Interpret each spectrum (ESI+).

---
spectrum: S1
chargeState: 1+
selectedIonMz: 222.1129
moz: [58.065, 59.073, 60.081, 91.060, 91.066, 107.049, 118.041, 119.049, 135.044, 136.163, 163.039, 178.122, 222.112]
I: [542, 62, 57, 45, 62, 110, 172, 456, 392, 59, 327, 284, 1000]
The ion is C12H16NO3+. Eluted at 176 s.
Peaks: 58.065 C3H8N+; 60.081 C3H10N+; 107.049 C7H7O+; 118.041 C8H6O+•; 119.049 C8H7O+; 135.044 C8H7O2+ loss of C4H9NO; 163.039 C9H7O3+ loss of C3H9N; 178.122 C11H16NO+ loss of CO2; 222.112 C12H16NO3+ (precursor)

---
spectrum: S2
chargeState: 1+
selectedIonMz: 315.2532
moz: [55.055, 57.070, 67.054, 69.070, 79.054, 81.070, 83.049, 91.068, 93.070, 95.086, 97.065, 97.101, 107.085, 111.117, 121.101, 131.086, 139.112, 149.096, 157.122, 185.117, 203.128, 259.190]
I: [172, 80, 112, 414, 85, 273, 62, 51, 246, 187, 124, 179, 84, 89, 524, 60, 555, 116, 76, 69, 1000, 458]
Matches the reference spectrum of Dibutyl sebacate. Formula C18H34O4, ion [M+H]+, structure CCCCOC(=O)CCCCCCCCC(=O)OCCCC. Eluted at 178 s.
Peaks: 55.055 C4H7+; 57.070 C4H9+ from *CCCC; 67.054 C5H7+; 69.070 C5H9+; 79.054 C6H7+; 81.070 C6H9+; 83.049 C5H7O+; 93.070 C7H9+; 95.086 C7H11+; 97.065 C6H9O+; 97.101 C7H13+; 107.085 C8H11+; 111.117 C8H15+; 121.101 C9H13+; 131.086 C10H11+; 139.112 C9H15O+; 149.096 C10H13O+; 157.122 C9H17O2+ from *CCCCC(=O)OCCCC; 185.117 C10H17O3+; 203.128 C10H19O4+; 259.190 C14H27O4+ from *OC(=O)CCCCCCCCC(=O)OCCCC

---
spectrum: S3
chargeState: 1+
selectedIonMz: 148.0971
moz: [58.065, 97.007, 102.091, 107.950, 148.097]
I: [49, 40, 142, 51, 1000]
The ion is C6H14NO3+. Eluted at 178 s.
Peaks: 58.065 C3H8N+ loss of C3H6O3; 102.091 C5H12NO+ loss of CH2O2; 148.097 C6H14NO3+ (precursor)

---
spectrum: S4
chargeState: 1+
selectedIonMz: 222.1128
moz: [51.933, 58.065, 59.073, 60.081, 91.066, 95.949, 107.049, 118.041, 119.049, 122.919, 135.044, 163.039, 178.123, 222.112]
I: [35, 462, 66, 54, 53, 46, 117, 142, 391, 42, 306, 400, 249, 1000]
The ion is C12H16NO3+. Eluted at 180 s.
Peaks: 58.065 C3H8N+; 60.081 C3H10N+; 107.049 C7H7O+; 118.041 C8H6O+•; 119.049 C8H7O+; 135.044 C8H7O2+ loss of C4H9NO; 163.039 C9H7O3+ loss of C3H9N; 178.123 C11H16NO+ loss of CO2; 222.112 C12H16NO3+ (precursor)

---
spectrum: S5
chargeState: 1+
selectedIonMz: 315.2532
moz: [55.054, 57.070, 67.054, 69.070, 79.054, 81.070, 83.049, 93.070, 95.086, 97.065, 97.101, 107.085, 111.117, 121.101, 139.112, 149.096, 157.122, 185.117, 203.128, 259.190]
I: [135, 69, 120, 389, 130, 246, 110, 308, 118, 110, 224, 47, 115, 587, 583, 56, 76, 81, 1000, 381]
[M+H]+, C18H34O4, CCCCOC(=O)CCCCCCCCC(=O)OCCCC, Dibutyl sebacate [level 2]. Eluted at 181 s.
Peaks: 55.054 C4H7+; 57.070 C4H9+ from *CCCC; 67.054 C5H7+; 69.070 C5H9+; 79.054 C6H7+; 81.070 C6H9+; 83.049 C5H7O+; 93.070 C7H9+; 95.086 C7H11+; 97.065 C6H9O+; 97.101 C7H13+; 107.085 C8H11+; 111.117 C8H15+; 121.101 C9H13+; 139.112 C9H15O+; 149.096 C10H13O+; 157.122 C9H17O2+ from *CCCCC(=O)OCCCC; 185.117 C10H17O3+; 203.128 C10H19O4+; 259.190 C14H27O4+ from *OC(=O)CCCCCCCCC(=O)OCCCC

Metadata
MS platform: Q Exactive
Run type: blank
Study: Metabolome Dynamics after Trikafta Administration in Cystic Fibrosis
